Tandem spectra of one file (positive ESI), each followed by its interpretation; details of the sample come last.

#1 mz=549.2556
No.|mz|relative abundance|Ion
1|85.0291|999|C4H5O2+
2|151.0754|767|C9H11O2+
3|207.1380|750|C13H19O2+
4|123.0807|489|C8H11O+
5|549.2512|430|C25H41O13+ precursor
6|145.0496|392|C6H9O4+
7|97.0289|362|C5H5O2+
8|127.0392|294|C6H7O3+
9|69.0343|292|C4H5O+
10|163.1119|213|C11H15O+
11|189.1272|199|C13H17O+
12|225.1486|166|C13H21O3+
13|81.0342|127|C5H5O+
14|387.2016|122|C19H31O8+ loss of C6H10O5
Assignment: The ion is C25H41O13+. Collision energy 27.5.

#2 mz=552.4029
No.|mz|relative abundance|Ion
1|104.1075|999|C5H14NO+
2|184.0735|997|C5H15NO4P+
3|552.4028|595|C28H59NO7P+ precursor
4|86.0971|467|C5H12N+
5|125.0001|272|C2H6O4P+
6|60.0817|167|C3H10N+
7|534.3901|76|
8|71.0738|54|
9|57.0708|36|
10|98.9847|33|
11|374.7595|28|
12|81.0706|26|
13|71.0863|23|
14|258.1107|22|
Assignment: Fragments are those of a lysophosphatidylcholine. Mass fits LPC 20:0, C28H58NO7P, as [M+H]+. Collision energy 27.5.

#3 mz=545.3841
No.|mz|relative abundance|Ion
1|545.3843|999|C33H53O6+ precursor
2|527.3735|526|C33H51O5+ loss of H2O
3|67.0551|491|C5H7+
4|81.0706|443|C6H9+
5|79.0550|300|C6H7+
6|95.0862|289|C7H11+
7|93.0705|279|C7H9+
8|91.0549|267|C7H7+
9|105.0704|231|C8H9+
10|81.0342|226|C5H5O+
11|55.0551|225|C4H7+
12|107.0860|221|C8H11+
13|109.1017|220|C8H13+
14|267.1592|207|C15H23O4+
Assignment: The ion is C33H53O6+. Collision energy 27.5.

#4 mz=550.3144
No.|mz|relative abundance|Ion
1|184.0734|999|C5H15NO4P+
2|86.0971|297|C5H12N+
3|125.0001|196|C2H6O4P+
4|60.0816|62|C3H10N+
5|104.1074|62|C5H14NO+
6|550.3127|43|C26H49NO9P+ precursor
7|191.0340|38|
8|71.0738|28|
9|98.9846|26|
10|123.0444|24|
11|97.0653|18|
12|192.0366|18|
13|67.0549|14|
14|97.0288|14|
Assignment: The ion is C26H49NO9P+. Class: Glycerophospholipids. Collision energy 27.5.

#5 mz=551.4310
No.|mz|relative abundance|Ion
1|267.1593|999|C15H23O4+
2|341.3051|937|C21H41O3+
3|81.0342|735|C5H5O+
4|533.4199|615|C33H57O5+ loss of H2O
5|57.0708|437|C4H9+
6|193.1225|340|C12H17O2+
7|83.0863|259|C6H11+
8|71.0863|255|C5H11+
9|81.0705|222|C6H9+
10|95.0860|222|C7H11+
11|67.0552|210|C5H7+
12|57.0344|175|C3H5O+
13|95.0498|165|C6H7O+
14|91.0549|160|C7H7+
Assignment: Ion formula probably C33H59O6+. Collision energy 27.5.

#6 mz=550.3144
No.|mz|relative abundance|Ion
1|184.0735|999|C5H15NO4P+
2|86.0971|296|C5H12N+
3|125.0001|208|C2H6O4P+
4|60.0817|70|C3H10N+
5|550.3159|68|C26H49NO9P+ precursor
6|104.1075|49|C5H14NO+
7|71.0738|29|
8|98.9846|29|
9|532.3026|15|
10|91.0548|11|
Assignment: The ion is C26H49NO9P+. Collision energy 27.5.

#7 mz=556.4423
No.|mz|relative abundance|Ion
1|71.0863|999|C5H11+
2|57.0708|897|C4H9+
3|85.1019|874|C6H13+
4|89.0604|766|C4H9O2+
5|133.0861|516|C6H13O3+
6|59.0501|308|C3H7O+
7|177.1122|297|C8H17O4+
8|199.2058|290|C13H27O+
9|283.1756|214|C12H27O7+
10|257.2476|159|C16H33O2+
11|371.2276|154|C16H35O9+ loss of C12H27N
12|141.1641|118|C10H21+
13|99.1174|99|C7H15+
14|341.2171|82|C15H33O8+
Assignment: Likely formula C28H58O9 ([M+NH4]+, ion C28H62NO9+). Class: Organooxygen compounds. Collision energy 27.5.
Possible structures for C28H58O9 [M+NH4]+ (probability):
CCCCCCCCCCOCC(C)OCC(C)OCCOCCOCCOCCOCCOCCO: 43%
Octaethylene glycol monododecyl ether, CCCCCCCCCCCCOCCOCCOCCOCCOCCOCCOCCOCCO: 5%
none of these: 52%

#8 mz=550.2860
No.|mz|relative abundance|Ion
1|388.2331|999|C19H34NO7+ loss of C6H10O5
2|550.2862|631|C25H44NO12+ precursor
3|70.0652|443|
4|85.0291|129|C4H5O2+
5|328.2119|115|C17H30NO5+
6|97.0288|60|C5H5O2+
7|69.0343|50|C4H5O+
8|61.0286|46|C2H5O2+
9|296.1854|44|C16H26NO4+
10|370.2234|42|C19H32NO6+ loss of C6H12O6
11|151.0756|41|C9H11O2+
12|236.1647|40|C14H22NO2+
13|208.1416|36|
14|207.1381|35|
Assignment: Level 4: C25H44NO12+. Collision energy 27.5.

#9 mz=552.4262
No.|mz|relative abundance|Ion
1|534.4157|999|C32H56NO5+ loss of H2O
2|296.1858|503|C16H26NO4+
3|260.1646|332|C16H22NO2+
4|278.1753|231|C16H24NO3+
5|250.1805|213|C15H24NO2+
6|98.0969|169|C6H12N+
7|136.0759|164|C8H10NO+
8|122.0604|157|C7H8NO+
9|148.0758|126|C9H10NO+
10|124.0760|118|C7H10NO+
11|140.0706|118|C7H10NO2+
12|71.0500|117|C4H7O+
13|232.1698|93|C15H22NO+
14|55.0188|75|C3H3O+
Assignment: The ion is C32H58NO6+. Collision energy 27.5.

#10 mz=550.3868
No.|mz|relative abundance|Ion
1|184.0735|999|C5H15NO4P+
2|104.1075|990|C5H14NO+
3|86.0971|520|C5H12N+
4|550.3868|427|C28H57NO7P+ precursor
5|125.0001|305|C2H6O4P+
6|60.0817|159|C3H10N+
7|532.3743|89|
8|71.0738|71|
9|98.9848|40|H4O4P+
10|55.0552|25|
11|69.0708|25|
12|81.0706|21|
13|83.0863|19|
14|58.0658|17|
Assignment: [M+H]+ of LPC 20:1, C28H56NO7P (rule-based lipid annotation). Collision energy 27.5.

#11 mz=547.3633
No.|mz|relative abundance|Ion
1|133.1013|999|C10H13+
2|253.1435|777|C14H21O4+
3|105.0703|696|C8H9+
4|91.0548|645|C7H7+
5|109.1015|643|C8H13+
6|67.0551|623|C5H7+
7|81.0705|618|C6H9+
8|271.1541|535|C14H23O5+
9|259.2057|530|C18H27O+
10|107.0859|481|C8H11+
11|93.0704|467|C7H9+
12|151.1118|449|C10H15O+
13|119.0858|367|C9H11+
14|79.0549|363|C6H7+
Assignment: The ion is C32H51O7+. Collision energy 27.5.

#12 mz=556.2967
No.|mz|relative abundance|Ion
1|209.1537|999|C13H21O2+
2|121.1015|198|C9H13+
3|167.1431|168|C11H19O+
4|151.1120|166|C10H15O+
5|97.0289|126|C5H5O2+
6|115.0393|122|C5H7O3+
7|227.1644|122|C13H23O3+
8|55.0551|119|C4H7+
9|83.0862|114|
10|107.0859|100|C8H11+
11|69.0343|94|C4H5O+
12|133.0496|90|C5H9O4+
13|83.0499|89|C5H7O+
14|109.1016|75|C8H13+
Assignment: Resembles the [M+NH4]+ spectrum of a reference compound (CC(C=CC1(O)C(C)CC(=O)CC1(C)C)OC1OC(COC2OCC(O)C(O)C2O)C(O)C(O)C1O, m/z 538.2858); the precursor differs by +H2O. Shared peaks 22, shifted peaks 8. That gives C24H46NO13+. The formula is firmer than the structure. Collision energy 27.5.

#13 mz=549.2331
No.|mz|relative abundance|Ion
1|163.0390|999|C9H7O3+
2|135.0442|134|C8H7O2+
3|145.0285|106|C9H5O2+
4|325.0918|60|C15H17O8+
5|117.0338|56|C8H5O+
6|181.0495|42|C9H9O4+
7|89.0393|36|
8|307.0811|31|
9|81.0342|24|
10|85.0290|17|
11|107.0499|17|
12|137.0964|17|
13|107.0857|16|
14|79.0548|13|
Assignment: The ion is C28H37O11+. Collision energy 27.5.

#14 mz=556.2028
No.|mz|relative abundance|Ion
1|112.0397|999|C5H6NO2+
2|262.1075|288|C14H16NO4+
3|424.1603|190|C20H26NO9+ loss of C5H8O4
4|97.0289|135|C5H5O2+
5|109.0288|102|C6H5O2+
6|151.0754|85|C9H11O2+
7|556.2032|84|C25H34NO13+ precursor
8|123.0443|67|C7H7O2+
9|152.0707|32|
10|163.0392|22|
11|274.0919|18|
12|69.0343|17|
13|70.0409|14|
14|81.0340|14|
Assignment: Ion formula probably C25H34NO13+. Collision energy 27.5.

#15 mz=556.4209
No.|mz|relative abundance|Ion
1|313.2737|999|C19H37O3+
2|521.3843|799|C31H53O6+ loss of H2O + NH3
3|283.1539|706|C15H23O5+
4|227.1278|619|C12H19O4+
5|163.1119|460|C11H15O+
6|95.0861|396|C7H11+
7|135.1169|396|C10H15+
8|57.0708|278|C4H9+
9|93.0704|247|C7H9+
10|71.0864|223|C5H11+
11|145.1012|215|C11H13+
12|81.0706|203|C6H9+
13|107.0860|192|C8H11+
14|79.0550|151|C6H7+
Assignment: Likely formula C31H54O7 ([M+NH4]+, ion C31H58NO7+). Collision energy 27.5.

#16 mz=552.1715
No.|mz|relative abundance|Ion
1|97.0289|999|C5H5O2+
2|220.0605|224|C11H10NO4+
3|124.0395|57|C6H6NO2+
4|106.0292|46|C6H4NO+
5|400.1241|44|C17H22NO10+ loss of C8H8O3
6|238.0709|38|
7|256.0822|22|
8|78.0345|14|
Assignment: The ion is C25H30NO13+. Class: Organooxygen compounds. Collision energy 27.5.

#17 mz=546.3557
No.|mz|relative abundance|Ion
1|104.1075|999|C5H14NO+
2|184.0734|994|C5H15NO4P+
3|86.0971|498|C5H12N+
4|546.3557|455|C28H53NO7P+ precursor
5|125.0001|282|C2H6O4P+
6|60.0817|177|C3H10N+
7|71.0738|63|
8|528.3450|63|C28H51NO6P+ loss of H2O
9|81.0706|53|C6H9+
10|98.9848|42|H4O4P+
11|69.0707|36|
12|95.0862|22|
13|258.1099|22|
14|67.0551|19|
Assignment: [M+H]+ of LPC 20:3, C28H52NO7P (rule-based lipid annotation). Collision energy 27.5.

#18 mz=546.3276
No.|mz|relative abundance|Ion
1|349.2374|999|C21H33O4+ loss of C6H15NO6
2|275.2009|381|C18H27O2+
3|367.2482|310|C21H35O5+ loss of C6H13NO5
4|81.0706|164|C6H9+
5|93.0702|154|C7H9+
6|67.0551|151|C5H7+
7|105.0704|142|C8H9+
8|91.0547|131|C7H7+
9|79.0550|128|C6H7+
10|107.0862|104|C8H11+
11|133.1014|104|C10H13+
12|145.1012|92|C11H13+
13|57.0344|89|C3H5O+
14|119.0856|84|C9H11+
Assignment: Likely formula C27H44O10 ([M+NH4]+, ion C27H48NO10+). Class: Fatty Acyls. Collision energy 27.5.

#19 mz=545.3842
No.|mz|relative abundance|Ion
1|545.3860|999|C33H53O6+ precursor
2|67.0551|616|C5H7+
3|81.0706|550|C6H9+
4|527.3732|513|C33H51O5+ loss of H2O
5|93.0705|425|C7H9+
6|79.0550|404|C6H7+
7|95.0861|371|C7H11+
8|91.0549|301|C7H7+
9|55.0551|287|C4H7+
10|107.0860|286|C8H11+
11|119.0859|283|C9H11+
12|81.0342|277|C5H5O+
13|267.1591|256|C15H23O4+
14|105.0704|247|C8H9+
Assignment: The ion is C33H53O6+. Collision energy 27.5.

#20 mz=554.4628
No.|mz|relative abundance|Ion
1|57.0708|999|C4H9+
2|71.0863|728|C5H11+
3|85.1018|687|C6H13+
4|59.0500|477|C3H7O+
5|271.2631|300|C17H35O2+
6|213.2216|219|C14H29O+
7|117.0914|176|C6H13O2+
8|89.0603|159|
9|133.0858|138|
10|155.1795|130|C11H23+
11|99.1173|125|C7H15+
12|191.1279|70|C9H19O4+
13|113.1328|55|C8H17+
14|151.0960|39|
Assignment: Likely formula C29H60O8 ([M+NH4]+, ion C29H64NO8+). Collision energy 27.5.
Possible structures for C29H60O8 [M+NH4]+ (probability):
CCCCCCCCCCCCOCC(C)OCC(C)OCC(C)OCCOCCOCCOCCO: 24%
CCCCCCCCCCCCCOCC(C)OCC(C)OCCOCCOCCOCCOCCO: 8%
CCCCCCCCCCCCCCOCC(C)OCCOCCOCCOCCOCCOCCO: 6%
CCCCCCCCCCCCCCCOCCOCCOCCOCCOCCOCCOCCO: 6%
CCCCCCCCCCCOCC(C)OCC(C)OCC(C)OCC(C)OCCOCCOCCO (in silico): 4%
none of these: 52%

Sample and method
Study organism: Coffea arabica
Instrument: Q Exactive
Dataset: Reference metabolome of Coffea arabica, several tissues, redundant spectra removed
